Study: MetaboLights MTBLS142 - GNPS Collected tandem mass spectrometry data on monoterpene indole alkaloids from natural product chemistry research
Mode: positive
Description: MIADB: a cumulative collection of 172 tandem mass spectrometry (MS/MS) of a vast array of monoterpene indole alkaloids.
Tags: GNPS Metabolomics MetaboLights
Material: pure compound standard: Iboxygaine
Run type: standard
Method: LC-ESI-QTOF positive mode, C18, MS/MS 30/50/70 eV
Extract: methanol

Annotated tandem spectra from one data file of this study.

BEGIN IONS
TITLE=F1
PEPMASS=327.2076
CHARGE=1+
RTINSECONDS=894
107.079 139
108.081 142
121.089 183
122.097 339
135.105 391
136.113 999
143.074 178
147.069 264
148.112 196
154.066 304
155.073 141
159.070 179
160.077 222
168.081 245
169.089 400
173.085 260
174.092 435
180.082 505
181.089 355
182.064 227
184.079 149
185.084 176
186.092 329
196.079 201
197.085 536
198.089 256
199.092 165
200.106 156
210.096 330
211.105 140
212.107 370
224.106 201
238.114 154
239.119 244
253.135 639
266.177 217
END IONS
C20H26N2O2, seen as [M+H]+. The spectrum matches Iboxygaine, COc1ccc2[nH]c3c(c2c1)CCN1CC2CC3C1C(C(C)O)C2 (MSI level 2).
Peak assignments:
  m/z 108.081 C7H10N+
  m/z 122.097 C8H12N+
  m/z 136.113 C9H14N+ (C11H13NO2 lost)
  m/z 148.112 C10H14N+ (C10H13NO2 lost)
  m/z 154.066 C11H8N+ (C9H19NO2 lost)
  m/z 160.077 C10H10NO+ (C10H17NO lost)
  m/z 168.081 C12H10N+ (C8H17NO2 lost)
  m/z 174.092 C11H12NO+ (C9H15NO lost)
  m/z 180.082 C13H10N+ (C7H17NO2 lost)
  m/z 186.092 C12H12NO+ (C8H15NO lost)
  m/z 200.106 C13H14NO+ (C7H13NO lost)
  m/z 212.107 C14H14NO+ (C6H13NO lost)
  m/z 224.106 C15H14NO+ (C5H13NO lost)
  m/z 239.119 C15H15N2O+ (C5H12O lost)
  m/z 253.135 C16H17N2O+ (C4H10O lost)

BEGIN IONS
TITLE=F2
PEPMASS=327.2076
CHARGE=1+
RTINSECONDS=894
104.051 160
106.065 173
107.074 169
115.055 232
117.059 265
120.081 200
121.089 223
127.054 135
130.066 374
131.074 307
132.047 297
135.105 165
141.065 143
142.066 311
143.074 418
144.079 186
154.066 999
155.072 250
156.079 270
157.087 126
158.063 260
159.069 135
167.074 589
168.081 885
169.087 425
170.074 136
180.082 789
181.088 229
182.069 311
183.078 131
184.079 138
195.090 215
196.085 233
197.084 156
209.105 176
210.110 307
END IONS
Putatively Iboxygaine (C20H26N2O2, [M+H]+): COc1ccc2[nH]c3c(c2c1)CCN1CC2CC3C1C(C(C)O)C2.
Peak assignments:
  m/z 104.051 C7H6N+
  m/z 106.065 C7H8N+
  m/z 115.055 C9H7+
  m/z 120.081 C8H10N+
  m/z 127.054 C10H7+
  m/z 130.066 C9H8N+ indolylmethyl (quinolinium)
  m/z 141.065 C6H9N2O2+ (C14H18 lost)
  m/z 142.066 C10H8N+ (C10H19NO2 lost)
  m/z 154.066 C11H8N+ (C9H19NO2 lost)
  m/z 156.079 C11H10N+ (C9H17NO2 lost)
  m/z 168.081 C12H10N+ (C8H17NO2 lost)
  m/z 180.082 C13H10N+ (C7H17NO2 lost)
  m/z 195.090 C13H11N2+ (C7H16O2 lost)
  m/z 209.105 C14H13N2+ (C6H14O2 lost)

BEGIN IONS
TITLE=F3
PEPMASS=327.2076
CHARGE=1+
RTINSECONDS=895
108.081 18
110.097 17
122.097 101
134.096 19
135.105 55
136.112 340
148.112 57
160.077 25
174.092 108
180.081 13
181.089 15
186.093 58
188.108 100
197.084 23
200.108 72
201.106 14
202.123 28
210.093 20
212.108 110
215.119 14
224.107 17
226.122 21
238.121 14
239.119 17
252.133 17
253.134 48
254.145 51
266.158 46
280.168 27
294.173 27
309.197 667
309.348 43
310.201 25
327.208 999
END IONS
[M+H]+, C20H26N2O2, COc1ccc2[nH]c3c(c2c1)CCN1CC2CC3C1C(C(C)O)C2, Iboxygaine [level 2] Isomers are not excluded.
Peak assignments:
  m/z 108.081 C7H10N+
  m/z 110.097 C7H12N+
  m/z 122.097 C8H12N+
  m/z 134.096 C9H12N+ (C11H15NO2 lost)
  m/z 136.112 C9H14N+ (C11H13NO2 lost)
  m/z 148.112 C10H14N+ (C10H13NO2 lost)
  m/z 174.092 C11H12NO+ (C9H15NO lost)
  m/z 180.081 C13H10N+ (C7H17NO2 lost)
  m/z 186.093 C12H12NO+ (C8H15NO lost)
  m/z 188.108 C12H14NO+ (C8H13NO lost)
  m/z 200.108 C13H14NO+ (C7H13NO lost)
  m/z 202.123 C13H16NO+ (C7H11NO lost)
  m/z 212.108 C14H14NO+ (C6H13NO lost)
  m/z 215.119 C13H15N2O+ (C7H12O lost)
  m/z 224.107 C15H14NO+ (C5H13NO lost)
  m/z 226.122 C15H16NO+ (C5H11NO lost)
  m/z 238.121 C16H16NO+ (C4H11NO lost)
  m/z 239.119 C15H15N2O+ (C5H12O lost)
  m/z 253.134 C16H17N2O+ (C4H10O lost)
  m/z 280.168 C19H22NO+ (CH5NO lost)
  m/z 309.197 C20H25N2O+ (H2O lost)
  m/z 327.208 C20H27N2O2+ precursor
